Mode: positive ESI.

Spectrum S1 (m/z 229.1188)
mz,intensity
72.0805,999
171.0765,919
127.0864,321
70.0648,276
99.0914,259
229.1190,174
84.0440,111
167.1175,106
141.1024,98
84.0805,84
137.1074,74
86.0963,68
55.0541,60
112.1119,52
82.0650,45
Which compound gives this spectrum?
Ion formula C10H17N2O4+; adduct and structure open. Estimated probability 0.99. tR 110 s.

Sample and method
Sample origin: Burkholderia
Instrument: Orbitrap ID-X
Extract: methanol pellet extraction
Method: Orbitrap ID-X LC-MS/MS
Medium: M20
Data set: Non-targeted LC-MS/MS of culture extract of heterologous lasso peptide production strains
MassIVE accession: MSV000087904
